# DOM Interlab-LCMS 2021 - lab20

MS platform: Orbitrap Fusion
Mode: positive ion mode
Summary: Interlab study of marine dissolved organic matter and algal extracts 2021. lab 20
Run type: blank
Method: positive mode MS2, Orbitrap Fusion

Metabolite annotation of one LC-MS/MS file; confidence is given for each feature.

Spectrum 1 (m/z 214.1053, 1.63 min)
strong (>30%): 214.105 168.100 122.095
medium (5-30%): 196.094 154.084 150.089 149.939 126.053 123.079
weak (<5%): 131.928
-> Putatively kainic acid (C10H15NO4, [M+H]+): C=C(C)C1CNC(C(=O)O)C1CC(=O)O. (Carboxylic acids and derivatives).
Peak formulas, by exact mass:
m/z 122.095 C8H12N+ (C2H4O4 lost)
m/z 123.079 C8H11O+ (C2H5NO3 lost)
m/z 126.053 C6H8NO2+ (C4H8O2 lost)
m/z 150.089 C9H12NO+ (CH2O2 + H2O lost)
m/z 154.084 C8H12NO2+ (C2H4O2 lost)
m/z 168.100 C9H14NO2+ (CH2O2 lost)
m/z 196.094 C10H14NO3+ (H2O lost)
m/z 214.105 C10H16NO4+ precursor

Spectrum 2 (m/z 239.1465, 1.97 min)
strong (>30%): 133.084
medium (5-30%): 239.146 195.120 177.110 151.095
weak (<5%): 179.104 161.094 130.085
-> Ion formula C10H23O6+; adduct and structure open. Class: Organooxygen compounds. Possibly formed in the source.
Peak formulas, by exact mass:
m/z 133.084 C6H13O3+
m/z 151.095 C6H15O4+ (C4H8O2 lost)
m/z 177.110 C8H17O4+ (C2H6O2 lost)
m/z 195.120 C8H19O5+ (C2H4O lost)
m/z 239.146 C10H23O6+ precursor

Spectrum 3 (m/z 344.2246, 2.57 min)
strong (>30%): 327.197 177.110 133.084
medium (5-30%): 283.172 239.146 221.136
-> [M+NH4]+ of C14H30O8: heptaethylene glycol, OCCOCCOCCOCCOCCOCCOCCO. Class: Organooxygen compounds.
Peak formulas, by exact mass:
m/z 133.084 C6H13O3+
m/z 177.110 C8H17O4+
m/z 239.146 C10H23O6+
m/z 283.172 C12H27O7+ (C2H7NO lost)
m/z 327.197 C14H31O8+ (NH3 lost)
Candidates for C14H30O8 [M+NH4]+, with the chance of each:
heptaethylene glycol, OCCOCCOCCOCCOCCOCCOCCO 99%
not listed 1%

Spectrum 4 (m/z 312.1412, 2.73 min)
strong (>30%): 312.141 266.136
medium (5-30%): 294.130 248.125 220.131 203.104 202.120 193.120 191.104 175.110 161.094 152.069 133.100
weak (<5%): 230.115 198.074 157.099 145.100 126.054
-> Level 2: 3-Pyrrolidineacetic acid, 2-carboxy-4-[(1Z,3E,5R)-5-carboxy-1-methyl-1,3-hexadien-1-yl]-, (2S,3S,4S)- | C15H21NO6 | [M+H]+ | CC(=CC=CC(C)C(=O)O)C1CNC(C(=O)O)C1CC(=O)O. Class: Organic acids and derivatives > Carboxylic acids and derivatives.
Peak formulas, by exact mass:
m/z 126.054 C6H8NO2+
m/z 133.100 C10H13+
m/z 145.100 C11H13+
m/z 152.069 C8H10NO2+
m/z 157.099 C12H13+
m/z 161.094 C11H13O+
m/z 175.110 C12H15O+
m/z 191.104 C12H15O2+
m/z 193.120 C12H17O2+
m/z 198.074 C9H12NO4+
m/z 202.120 C13H16NO+
m/z 203.104 C13H15O2+
m/z 220.131 C13H18NO2+ (C2H4O4 lost)
m/z 230.115 C14H16NO2+ (CH6O4 lost)
m/z 248.125 C14H18NO3+ (CH2O2 + H2O lost)
m/z 266.136 C14H20NO4+ (CH2O2 lost)
m/z 294.130 C15H20NO5+ (H2O lost)
m/z 312.141 C15H22NO6+ precursor

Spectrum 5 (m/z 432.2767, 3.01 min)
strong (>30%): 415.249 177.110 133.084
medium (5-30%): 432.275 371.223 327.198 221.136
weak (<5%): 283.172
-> [M+NH4]+ of C18H38O10: Nonaethylene glycol, OCCOCCOCCOCCOCCOCCOCCOCCOCCO. Class: Organooxygen compounds.
Peak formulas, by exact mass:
m/z 133.084 C6H13O3+
m/z 177.110 C8H17O4+
m/z 221.136 C10H21O5+
m/z 283.172 C12H27O7+
m/z 327.198 C14H31O8+
m/z 371.223 C16H35O9+ (C2H7NO lost)
m/z 415.249 C18H39O10+ (NH3 lost)
m/z 432.275 C18H42NO10+ precursor
Candidates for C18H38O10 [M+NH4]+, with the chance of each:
Nonaethylene glycol, OCCOCCOCCOCCOCCOCCOCCOCCOCCO 91%
not listed 9%

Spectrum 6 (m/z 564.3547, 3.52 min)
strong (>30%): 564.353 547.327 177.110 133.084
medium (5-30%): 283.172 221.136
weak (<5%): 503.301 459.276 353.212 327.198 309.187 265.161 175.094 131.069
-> [M+NH4]+ of C24H50O13: dodecaethylene glycol, OCCOCCOCCOCCOCCOCCOCCOCCOCCOCCOCCOCCO. Class: Organooxygen compounds.
Peak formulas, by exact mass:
m/z 131.069 C6H11O3+
m/z 133.084 C6H13O3+
m/z 175.094 C8H15O4+
m/z 177.110 C8H17O4+
m/z 221.136 C10H21O5+
m/z 283.172 C12H27O7+
m/z 327.198 C14H31O8+
m/z 503.301 C22H47O12+ (C2H7NO lost)
m/z 547.327 C24H51O13+ (NH3 lost)
m/z 564.353 C24H54NO13+ precursor
Candidates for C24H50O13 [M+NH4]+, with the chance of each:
dodecaethylene glycol, OCCOCCOCCOCCOCCOCCOCCOCCOCCOCCOCCOCCO 94%
not listed 6%

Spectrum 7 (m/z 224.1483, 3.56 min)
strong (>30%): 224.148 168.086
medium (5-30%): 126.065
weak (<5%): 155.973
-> Ion C10H18N5O+, likely [M+H]+ of C10H17N5O; structure open. Class: Triazines.
Peak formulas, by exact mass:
m/z 126.065 C5H8N3O+ (C5H10N2 lost)
m/z 168.086 C6H10N5O+ (C4H8 lost)
m/z 224.148 C10H18N5O+ precursor
Candidates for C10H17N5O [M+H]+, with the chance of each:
CC(C)(C)Nc1nc(NC2CC2)nc(=O)[nH]1 33%
C=CCOc1nc(N)nc(NC(C)(C)C)n1 (in silico) 10%
not listed 57%

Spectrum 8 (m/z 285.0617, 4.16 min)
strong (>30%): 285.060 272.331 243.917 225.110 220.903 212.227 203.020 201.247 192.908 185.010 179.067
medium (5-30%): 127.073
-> Unknown.

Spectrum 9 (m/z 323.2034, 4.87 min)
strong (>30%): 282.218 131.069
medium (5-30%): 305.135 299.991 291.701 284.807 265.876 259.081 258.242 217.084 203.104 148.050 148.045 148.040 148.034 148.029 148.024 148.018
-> Unknown.

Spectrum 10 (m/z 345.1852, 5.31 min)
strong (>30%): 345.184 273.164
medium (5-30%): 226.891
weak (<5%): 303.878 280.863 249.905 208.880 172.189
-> No annotation.

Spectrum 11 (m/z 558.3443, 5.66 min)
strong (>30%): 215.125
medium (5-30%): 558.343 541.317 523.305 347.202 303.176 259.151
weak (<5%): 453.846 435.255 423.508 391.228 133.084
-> Ion C25H52NO12+, likely [M+NH4]+ of C25H48O12; structure open.
Peak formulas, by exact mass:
m/z 215.125 C11H19O4+
m/z 259.151 C13H23O5+
m/z 303.176 C15H27O6+
m/z 523.305 C25H47O11+ (H2O + NH3 lost)
m/z 541.317 C25H49O12+ (NH3 lost)
m/z 558.343 C25H52NO12+ precursor
Candidates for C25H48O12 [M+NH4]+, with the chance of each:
O=C(O)CCCCCCCC(=O)OCCOCCOCCOCCOCCOCCOCCOCCO (in silico) 13%
O=C(CCCCCCCC(=O)OCCOCCOCCOCCO)OCCOCCOCCOCCO (in silico) 9%
not listed 78%

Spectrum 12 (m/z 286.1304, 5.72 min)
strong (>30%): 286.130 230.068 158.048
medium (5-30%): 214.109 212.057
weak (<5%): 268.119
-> Ion C11H20N5O2S+, likely [M+H]+ of C11H19N5O2S; structure open. Class: Triazines.
Peak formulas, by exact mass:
m/z 212.057 C7H10N5OS+ (C4H10O lost)
m/z 214.109 C8H16N5S+ (C3H4O2 lost)
m/z 230.068 C7H12N5O2S+ (C4H8 lost)
m/z 286.130 C11H20N5O2S+ precursor
Candidates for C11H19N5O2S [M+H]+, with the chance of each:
CSc1nc(NCCC(=O)O)nc(NC(C)(C)C)n1 (in silico) 6%
CNc1nc(NC(C)(C)C)nc(SCCC(=O)O)n1 6%
not listed 88%

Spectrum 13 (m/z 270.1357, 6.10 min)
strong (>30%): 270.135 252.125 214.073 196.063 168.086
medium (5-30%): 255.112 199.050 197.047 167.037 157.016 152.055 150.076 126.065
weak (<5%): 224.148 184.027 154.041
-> Ion C11H20N5OS+, likely [M+H]+ of C11H19N5OS; structure open. Class: Triazines.
Peak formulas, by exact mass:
m/z 126.065 C5H8N3O+
m/z 150.076 C6H8N5+
m/z 152.055 C5H6N5O+
m/z 154.041 C6H8N3S+
m/z 157.016 C4H5N4OS+
m/z 167.037 C6H7N4S+
m/z 168.086 C6H10N5O+
m/z 196.063 C7H10N5S+ (C4H10O lost)
m/z 197.047 C7H9N4OS+ (C4H11N lost)
m/z 214.073 C7H12N5OS+ (C4H8 lost)
m/z 224.148 C10H18N5O+ (CH2S lost)
m/z 252.125 C11H18N5S+ (H2O lost)
m/z 270.135 C11H20N5OS+ precursor
Candidates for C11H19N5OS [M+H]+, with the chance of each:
CS(=O)c1nc(NC2CC2)nc(NC(C)(C)C)n1 49%
not listed 51%

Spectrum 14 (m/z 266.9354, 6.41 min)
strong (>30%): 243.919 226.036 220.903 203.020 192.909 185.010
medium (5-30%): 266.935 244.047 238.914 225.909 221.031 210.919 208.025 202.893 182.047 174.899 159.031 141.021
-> Unassigned.

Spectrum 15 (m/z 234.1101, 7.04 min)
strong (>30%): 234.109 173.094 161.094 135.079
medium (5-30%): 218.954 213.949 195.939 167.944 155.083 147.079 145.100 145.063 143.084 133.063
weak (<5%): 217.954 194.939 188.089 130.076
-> Ion formula C13H16NO3+; adduct and structure open. Class: Phenol ethers.
Peak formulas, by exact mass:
m/z 133.063 C9H9O+
m/z 135.079 C9H11O+ (C4H5NO2 lost)
m/z 143.084 C11H11+ (C2H5NO3 lost)
m/z 145.063 C10H9O+ (C3H7NO2 lost)
m/z 145.100 C11H13+ (C2H3NO3 lost)
m/z 147.079 C10H11O+ (C3H5NO2 lost)
m/z 155.083 C12H11+ (CH5NO3 lost)
m/z 161.094 C11H13O+ (C2H3NO2 lost)
m/z 173.094 C12H13O+ (CH3NO2 lost)
m/z 234.109 C13H16NO3+ precursor

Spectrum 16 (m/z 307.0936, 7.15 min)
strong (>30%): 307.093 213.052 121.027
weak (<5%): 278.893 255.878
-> Ion C19H15O4+, likely [M+H]+ of C19H14O4; structure open. Class: Benzene and substituted derivatives.
Peak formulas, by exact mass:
m/z 121.027 C7H5O2+
m/z 213.052 C13H9O3+ (C6H6O lost)
m/z 307.093 C19H15O4+ precursor
Candidates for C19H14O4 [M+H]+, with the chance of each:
O=C(c1ccc(O)cc1)c1ccc(O)cc1-c1ccc(O)cc1 11%
[4-(4-hydroxyphenoxy)phenyl]-(4-hydroxyphenyl)methanone, O=C(c1ccc(O)cc1)c1ccc(Oc2ccc(O)cc2)cc1 4%
O=C(c1ccc(O)cc1)c1ccc(O)c(-c2ccc(O)cc2)c1 3%
not listed 82%

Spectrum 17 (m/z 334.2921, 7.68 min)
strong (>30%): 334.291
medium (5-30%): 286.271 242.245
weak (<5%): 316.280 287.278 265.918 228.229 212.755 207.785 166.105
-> Ion C18H40NO4+, likely [M+H]+ of C18H39NO4; structure open.
Peak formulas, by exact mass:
m/z 166.105 C6H16NO4+
m/z 228.229 C14H30NO+
m/z 242.245 C15H32NO+ (C3H8O3 lost)
m/z 286.271 C17H36NO2+ (CH4O2 lost)
m/z 316.280 C18H38NO3+ (H2O lost)
m/z 334.291 C18H40NO4+ precursor
Candidates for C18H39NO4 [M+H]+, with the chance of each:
CCCCCCCCCCCC[N+]([O-])(CCO)CCOCCO (in silico) 12%
3-[2,3-dihydroxypropyl(dodecyl)amino]propane-1,2-diol, CCCCCCCCCCCCN(CC(O)CO)CC(O)CO 11%
not listed 77%

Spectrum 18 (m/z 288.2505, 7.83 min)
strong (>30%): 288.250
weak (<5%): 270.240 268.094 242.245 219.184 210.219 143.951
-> Ion C16H34NO3+, likely [M+H]+ of C16H33NO3; structure open.
Peak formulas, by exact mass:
m/z 210.219 C14H28N+ (C2H6O3 lost)
m/z 242.245 C15H32NO+ (CH2O2 lost)
m/z 270.240 C16H32NO2+ (H2O lost)
m/z 288.250 C16H34NO3+ precursor

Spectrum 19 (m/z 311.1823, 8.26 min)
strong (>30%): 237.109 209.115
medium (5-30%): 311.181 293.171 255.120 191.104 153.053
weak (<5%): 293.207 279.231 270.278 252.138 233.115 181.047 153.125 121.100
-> Tentative composition C17H27O5+.
Peak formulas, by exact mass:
m/z 153.053 C8H9O3+
m/z 191.104 C12H15O2+
m/z 209.115 C12H17O3+
m/z 233.115 C14H17O3+ (C3H10O2 lost)
m/z 237.109 C13H17O4+ (C4H10O lost)
m/z 255.120 C13H19O5+ (C4H8 lost)
m/z 293.171 C17H25O4+ (H2O lost)
m/z 311.181 C17H27O5+ precursor

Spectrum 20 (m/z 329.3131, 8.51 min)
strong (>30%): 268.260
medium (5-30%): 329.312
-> Ion formula C19H41N2O2+; adduct and structure open.
Peak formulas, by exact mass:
m/z 268.260 C17H34NO+ (C2H7NO lost)
m/z 329.312 C19H41N2O2+ precursor
Candidates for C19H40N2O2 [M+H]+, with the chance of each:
N,N-dimethyl-3-(tetradecanoylamino)propan-1-amine oxide, CCCCCCCCCCCCCC(=O)NCCC[N+](C)(C)[O-] 28%
not listed 72%

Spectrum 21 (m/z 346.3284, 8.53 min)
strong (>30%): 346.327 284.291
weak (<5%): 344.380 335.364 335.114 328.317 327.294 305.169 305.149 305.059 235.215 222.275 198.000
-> Ion formula C20H44NO3+; adduct and structure open.
Peak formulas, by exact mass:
m/z 284.291 C18H38NO+ (C2H6O2 lost)
m/z 328.317 C20H42NO2+ (H2O lost)
m/z 346.327 C20H44NO3+ precursor

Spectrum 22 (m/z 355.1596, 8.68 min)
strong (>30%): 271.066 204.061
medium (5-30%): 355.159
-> [M+Na]+ of C18H24N2O4: Isoxaben, CCC(C)(CC)c1cc(NC(=O)c2c(OC)cccc2OC)on1. Class: Benzene and substituted derivatives.
Peak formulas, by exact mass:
m/z 204.061 C9H11NNaO3+
m/z 271.066 C12H12N2NaO4+ (C6H12 lost)
m/z 355.159 C18H24N2NaO4+ precursor
Candidates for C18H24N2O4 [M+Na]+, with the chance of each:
Isoxaben, CCC(C)(CC)c1cc(NC(=O)c2c(OC)cccc2OC)on1 93%
not listed 7%

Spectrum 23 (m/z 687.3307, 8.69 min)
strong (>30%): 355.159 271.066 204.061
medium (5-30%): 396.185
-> Ion formula C36H48N4NaO8+; adduct and structure open. Class: Benzene and substituted derivatives.
Peak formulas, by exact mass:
m/z 204.061 C9H11NNaO3+
m/z 271.066 C12H12N2NaO4+
m/z 355.159 C18H24N2NaO4+
m/z 396.185 C20H27N3NaO4+

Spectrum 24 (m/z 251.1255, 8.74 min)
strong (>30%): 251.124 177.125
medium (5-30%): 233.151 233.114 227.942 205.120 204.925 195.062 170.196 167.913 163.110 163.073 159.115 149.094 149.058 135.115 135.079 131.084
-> Ion C14H19O4+, likely [M+H]+ of C14H18O4; structure open.
Peak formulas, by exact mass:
m/z 131.084 C10H11+
m/z 135.079 C9H11O+
m/z 135.115 C10H15+
m/z 149.058 C9H9O2+
m/z 149.094 C10H13O+
m/z 159.115 C12H15+ (C2H4O4 lost)
m/z 163.073 C10H11O2+ (C4H8O2 lost)
m/z 163.110 C11H15O+ (C3H4O3 lost)
m/z 177.125 C12H17O+ (C2H2O3 lost)
m/z 195.062 C10H11O4+ (C4H8 lost)
m/z 205.120 C13H17O2+ (CH2O2 lost)
m/z 233.114 C14H17O3+ (H2O lost)
m/z 251.124 C14H19O4+ precursor

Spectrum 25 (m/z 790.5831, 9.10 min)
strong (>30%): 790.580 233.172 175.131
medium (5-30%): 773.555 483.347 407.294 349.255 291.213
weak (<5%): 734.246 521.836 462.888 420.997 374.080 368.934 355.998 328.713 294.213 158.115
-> No annotation.

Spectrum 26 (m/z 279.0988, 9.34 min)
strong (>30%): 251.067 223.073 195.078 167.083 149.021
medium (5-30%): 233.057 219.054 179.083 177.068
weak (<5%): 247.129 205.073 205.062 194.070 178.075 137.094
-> Ion formula C18H15O3+; adduct and structure open.
Peak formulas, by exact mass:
m/z 149.021 C8H5O3+
m/z 167.083 C13H11+
m/z 177.068 C14H9+
m/z 179.083 C14H11+
m/z 195.078 C14H11O+ (C4H4O2 lost)
m/z 205.062 C15H9O+ (C3H6O2 lost)
m/z 223.073 C15H11O2+ (C3H4O lost)
m/z 233.057 C16H9O2+ (C2H6O lost)
m/z 251.067 C16H11O3+ (C2H4 lost)

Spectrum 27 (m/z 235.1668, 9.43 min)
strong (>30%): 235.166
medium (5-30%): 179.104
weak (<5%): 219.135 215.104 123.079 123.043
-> Ion formula C15H23O2+; adduct and structure open.
Peak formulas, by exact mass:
m/z 123.043 C7H7O2+
m/z 123.079 C8H11O+
m/z 179.104 C11H15O2+ (C4H8 lost)
m/z 235.166 C15H23O2+ precursor

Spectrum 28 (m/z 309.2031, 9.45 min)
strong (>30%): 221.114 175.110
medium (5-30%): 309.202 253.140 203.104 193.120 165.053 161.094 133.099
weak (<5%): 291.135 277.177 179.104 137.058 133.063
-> Ion formula C18H29O4+; adduct and structure open.
Peak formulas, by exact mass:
m/z 133.063 C9H9O+
m/z 133.099 C10H13+
m/z 137.058 C8H9O2+
m/z 161.094 C11H13O+
m/z 165.053 C9H9O3+
m/z 175.110 C12H15O+
m/z 179.104 C11H15O2+
m/z 193.120 C12H17O2+
m/z 221.114 C13H17O3+ (C5H12O lost)
m/z 253.140 C14H21O4+ (C4H8 lost)
m/z 277.177 C17H25O3+ (CH4O lost)
m/z 309.202 C18H29O4+ precursor

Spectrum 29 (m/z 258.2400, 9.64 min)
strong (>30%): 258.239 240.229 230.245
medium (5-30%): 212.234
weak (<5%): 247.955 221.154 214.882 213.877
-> Ion C15H32NO2+, likely [M+H]+ of C15H31NO2; structure open.
Peak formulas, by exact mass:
m/z 212.234 C14H30N+ (CH2O2 lost)
m/z 230.245 C14H32NO+ (CO lost)
m/z 240.229 C15H30NO+ (H2O lost)
m/z 258.239 C15H32NO2+ precursor
